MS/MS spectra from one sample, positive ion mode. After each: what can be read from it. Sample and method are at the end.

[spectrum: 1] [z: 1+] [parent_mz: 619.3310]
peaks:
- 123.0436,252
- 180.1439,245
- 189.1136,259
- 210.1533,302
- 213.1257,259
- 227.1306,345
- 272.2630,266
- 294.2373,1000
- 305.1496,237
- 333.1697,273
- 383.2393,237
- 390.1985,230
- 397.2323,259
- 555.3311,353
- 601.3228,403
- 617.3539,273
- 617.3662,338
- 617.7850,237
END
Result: Best formula C37H44F2N2O4 as [M+H]+; not identified further. RT = 4.8 min.
Fragment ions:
  601.3228 C37H43F2N2O3+ loss of H2O
  333.1697 C20H23F2O2+
  189.1136 C9H17O4+

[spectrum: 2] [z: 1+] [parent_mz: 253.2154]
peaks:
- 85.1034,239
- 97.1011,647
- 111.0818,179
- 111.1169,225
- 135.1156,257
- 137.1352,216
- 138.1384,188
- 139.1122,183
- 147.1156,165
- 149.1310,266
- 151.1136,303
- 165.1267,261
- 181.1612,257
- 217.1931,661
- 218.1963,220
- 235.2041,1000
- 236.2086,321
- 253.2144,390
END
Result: Composition C16H29O2+; not identified further. (p = 0.96). RT = 5.8 min.
Fragment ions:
  253.2144 precursor
  235.2041 C16H27O+ loss of H2O
  217.1931 C16H25+ loss of 2 H2O
  165.1267 C11H17O+ loss of C5H12O
  151.1136 C10H15O+
  149.1310 C11H17+
  139.1122 C9H15O+
  135.1156 C10H15+
  111.1169 C8H15+
  111.0818 C7H11O+
  97.1011 C7H13+

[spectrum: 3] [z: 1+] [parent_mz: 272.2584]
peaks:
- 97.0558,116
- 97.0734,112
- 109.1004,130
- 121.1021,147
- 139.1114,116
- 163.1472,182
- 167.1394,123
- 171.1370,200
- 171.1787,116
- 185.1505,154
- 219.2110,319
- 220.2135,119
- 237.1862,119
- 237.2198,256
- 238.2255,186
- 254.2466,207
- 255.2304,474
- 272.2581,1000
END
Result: Composition C16H34NO2+; not identified further. (p = 0.99). RT = 6.1 min.
Fragment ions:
  272.2581 precursor
  255.2304 C16H31O2+ loss of NH3
  254.2466 C16H32NO+ loss of H2O
  237.2198 C16H29O+ loss of H2O + NH3
  219.2110 C16H27+ loss of 2 H2O + NH3
  171.1370 C10H19O2+
  139.1114 C9H15O+
  121.1021 C9H13+
  109.1004 C8H13+

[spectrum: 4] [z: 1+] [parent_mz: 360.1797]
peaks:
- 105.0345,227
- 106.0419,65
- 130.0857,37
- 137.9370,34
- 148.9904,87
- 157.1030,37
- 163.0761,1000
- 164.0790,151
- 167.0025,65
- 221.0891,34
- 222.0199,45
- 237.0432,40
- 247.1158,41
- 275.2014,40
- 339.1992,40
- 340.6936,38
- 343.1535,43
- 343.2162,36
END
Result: Composition C20H26NO5+; not identified further. Likely class: Benzene and substituted derivatives. (p = 0.96). RT = 6.1 min.
Fragment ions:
  343.1535 C20H23O5+ loss of NH3
  163.0761 C10H11O2+
  105.0345 C7H5O+

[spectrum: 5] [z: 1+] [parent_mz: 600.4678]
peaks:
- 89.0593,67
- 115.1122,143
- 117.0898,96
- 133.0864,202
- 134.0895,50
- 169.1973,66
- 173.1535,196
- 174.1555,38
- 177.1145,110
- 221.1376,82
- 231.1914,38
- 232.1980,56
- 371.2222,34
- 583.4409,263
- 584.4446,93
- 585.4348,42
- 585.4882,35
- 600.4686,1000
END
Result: Composition C30H66NO10+; not identified further. (p = 1.00). RT = 6.6 min.
Fragment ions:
  600.4686 precursor
  583.4409 C30H63O10+ loss of NH3
  221.1376 C10H21O5+
  173.1535 C10H21O2+
  133.0864 C6H13O3+
  117.0898 C6H13O2+
  115.1122 C7H15O+
  89.0593 C4H9O2+

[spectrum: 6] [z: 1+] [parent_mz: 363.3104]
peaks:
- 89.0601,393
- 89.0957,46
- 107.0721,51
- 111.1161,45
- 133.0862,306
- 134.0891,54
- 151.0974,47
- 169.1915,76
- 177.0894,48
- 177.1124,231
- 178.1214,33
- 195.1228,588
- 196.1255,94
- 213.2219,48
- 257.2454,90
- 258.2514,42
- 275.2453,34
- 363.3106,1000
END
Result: [M+H]+ of C20H42O5. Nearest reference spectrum 3,6,9,12-Tetraoxatetracosan-1-ol, CCCCCCCCCCCCOCCOCCOCCOCCO; the fit is partial, so an isomer is as likely. The spectrum does not place double bonds or branches. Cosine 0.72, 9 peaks. RT = 6.7 min.
Fragment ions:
  363.3106 precursor
  257.2454 C16H33O2+
  213.2219 C14H29O+
  195.1228 C8H19O5+
  151.0974 C6H15O4+

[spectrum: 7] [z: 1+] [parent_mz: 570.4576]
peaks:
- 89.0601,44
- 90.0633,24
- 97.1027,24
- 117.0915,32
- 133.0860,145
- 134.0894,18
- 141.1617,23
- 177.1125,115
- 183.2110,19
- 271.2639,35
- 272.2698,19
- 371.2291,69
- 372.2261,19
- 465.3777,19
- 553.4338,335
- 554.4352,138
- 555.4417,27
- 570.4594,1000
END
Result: Likely formula C29H60O9 ([M+NH4]+, ion C29H64NO9+). Likely class: Organooxygen compounds. (p = 0.93). RT = 6.9 min.
Ranked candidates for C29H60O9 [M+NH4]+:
  0.33 CCCCCCCCCCCCCOCCOCCOCCOCCOCCOCCOCCOCCO
  0.07 CC(C)CCCCCCCCCCOCCOCCOCCOCCOCCOCCOCCOCCO
  0.60 something else
Fragment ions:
  570.4594 precursor
  553.4338 C29H61O9+ loss of NH3
  465.3777 C25H53O7+
  372.2261 C15H34NO9+
  371.2291 C16H35O9+
  271.2639 C17H35O2+
  183.2110 C13H27+
  177.1125 C8H17O4+
  133.0860 C6H13O3+
  117.0915 C6H13O2+
  97.1027 C7H13+
  89.0601 C4H9O2+

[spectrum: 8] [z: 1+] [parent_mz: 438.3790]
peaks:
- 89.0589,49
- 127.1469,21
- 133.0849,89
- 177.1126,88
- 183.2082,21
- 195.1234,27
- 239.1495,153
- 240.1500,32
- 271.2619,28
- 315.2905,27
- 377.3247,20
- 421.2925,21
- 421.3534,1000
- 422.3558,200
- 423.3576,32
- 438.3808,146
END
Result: Likely formula C23H48O6 ([M+NH4]+, ion C23H52NO6+). Likely class: Organooxygen compounds. (p = 0.96). RT = 7.0 min.
Ranked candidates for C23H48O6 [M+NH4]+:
  0.37 2-[2-[2-[2-(2-tridecoxyethoxy)ethoxy]ethoxy]ethoxy]ethanol, CCCCCCCCCCCCCOCCOCCOCCOCCOCCO
  0.03 CCCCCCCCCCC(C)COCCOCCOCCOCCOCCO (in silico)
  0.60 something else
Fragment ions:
  438.3808 precursor
  421.3534 C23H49O6+ loss of NH3
  239.1495 C10H23O6+

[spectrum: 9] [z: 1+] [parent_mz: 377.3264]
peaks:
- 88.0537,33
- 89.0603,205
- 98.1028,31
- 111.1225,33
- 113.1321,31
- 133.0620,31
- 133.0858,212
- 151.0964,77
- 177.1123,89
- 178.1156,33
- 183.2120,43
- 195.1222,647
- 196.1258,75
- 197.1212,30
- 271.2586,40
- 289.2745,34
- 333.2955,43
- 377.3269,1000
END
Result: Likely formula C21H44O5 ([M+H]+, ion C21H45O5+). Likely class: Organooxygen compounds. (p = 0.91). RT = 7.0 min.
Ranked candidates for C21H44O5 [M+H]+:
  0.43 2-[2-[2-(2-tridecoxyethoxy)ethoxy]ethoxy]ethanol, CCCCCCCCCCCCCOCCOCCOCCOCCO
  0.05 2-[2-[2-[2-(11-methyldodecoxy)ethoxy]ethoxy]ethoxy]ethanol, CC(C)CCCCCCCCCCOCCOCCOCCOCCO
  0.52 something else
Fragment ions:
  377.3269 precursor
  289.2745 C17H37O3+ loss of C4H8O2
  195.1222 C8H19O5+
  183.2120 C13H27+
  151.0964 C6H15O4+
  113.1321 C8H17+

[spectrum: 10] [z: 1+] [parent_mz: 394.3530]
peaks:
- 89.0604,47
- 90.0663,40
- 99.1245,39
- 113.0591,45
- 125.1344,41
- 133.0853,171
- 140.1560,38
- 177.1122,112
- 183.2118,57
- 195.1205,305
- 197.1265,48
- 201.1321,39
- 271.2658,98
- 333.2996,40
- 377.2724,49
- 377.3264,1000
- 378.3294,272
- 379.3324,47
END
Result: Likely formula C21H44O5 ([M+NH4]+, ion C21H48NO5+). Likely class: Organooxygen compounds. (p = 0.94). RT = 7.0 min.
Ranked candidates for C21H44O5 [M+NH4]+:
  0.24 2-[2-[2-(2-tridecoxyethoxy)ethoxy]ethoxy]ethanol, CCCCCCCCCCCCCOCCOCCOCCOCCO
  0.10 2-[2-[2-[2-(11-methyldodecoxy)ethoxy]ethoxy]ethoxy]ethanol, CC(C)CCCCCCCCCCOCCOCCOCCOCCO
  0.03 CCCCCCCCCC(C)CCOCCOCCOCCOCCO (in silico)
  0.63 something else
Fragment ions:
  377.3264 C21H45O5+ loss of NH3
  333.2996 C19H41O4+ loss of C2H7NO
  195.1205 C8H19O5+
  183.2118 C13H27+
  125.1344 C9H17+
  113.0591 C6H9O2+

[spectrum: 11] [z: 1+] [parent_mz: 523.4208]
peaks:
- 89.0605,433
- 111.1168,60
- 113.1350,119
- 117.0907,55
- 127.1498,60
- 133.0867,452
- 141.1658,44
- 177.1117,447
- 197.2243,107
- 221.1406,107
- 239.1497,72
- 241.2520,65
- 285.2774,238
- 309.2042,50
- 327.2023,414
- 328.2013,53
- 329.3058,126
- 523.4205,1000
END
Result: Likely formula C28H58O8 ([M+H]+, ion C28H59O8+). Likely class: Organooxygen compounds. (p = 0.94). RT = 7.3 min.
Ranked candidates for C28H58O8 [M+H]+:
  0.45 CCCCCCCCCCCCCCOCCOCCOCCOCCOCCOCCOCCO
  0.55 something else
Fragment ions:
  523.4205 precursor
  329.3058 C20H41O3+
  327.2023 C14H31O8+
  285.2774 C18H37O2+
  241.2520 C16H33O+
  239.1497 C10H23O6+
  197.2243 C14H29+
  141.1658 C10H21+
  127.1498 C9H19+
  117.0907 C6H13O2+
  111.1168 C8H15+

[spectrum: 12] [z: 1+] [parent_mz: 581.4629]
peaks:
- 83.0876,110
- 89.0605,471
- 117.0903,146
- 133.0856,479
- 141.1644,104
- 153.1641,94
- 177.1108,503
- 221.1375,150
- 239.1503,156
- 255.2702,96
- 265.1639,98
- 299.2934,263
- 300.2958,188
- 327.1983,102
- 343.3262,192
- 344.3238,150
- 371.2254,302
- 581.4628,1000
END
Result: Likely formula C31H64O9 ([M+H]+, ion C31H65O9+). Likely class: Organooxygen compounds. (p = 0.91). RT = 7.6 min.
Ranked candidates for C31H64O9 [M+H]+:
  0.28 CCCCCCCCCCCCCCCOCCOCCOCCOCCOCCOCCOCCOCCO
  0.72 something else
Fragment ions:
  581.4628 precursor
  371.2254 C16H35O9+
  327.1983 C14H31O8+
  299.2934 C19H39O2+
  265.1639 C12H25O6+
  255.2702 C17H35O+
  239.1503 C10H23O6+
  153.1641 C11H21+
  141.1644 C10H21+
  117.0903 C6H13O2+

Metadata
Species: Homo sapiens
MS platform: maXis
Time: Week 8
Method: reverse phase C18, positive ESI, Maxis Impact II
Clinical group: healthy
Material: skin swab, chest
Title: Lululemon clothes study
Tags: clothes, beauty
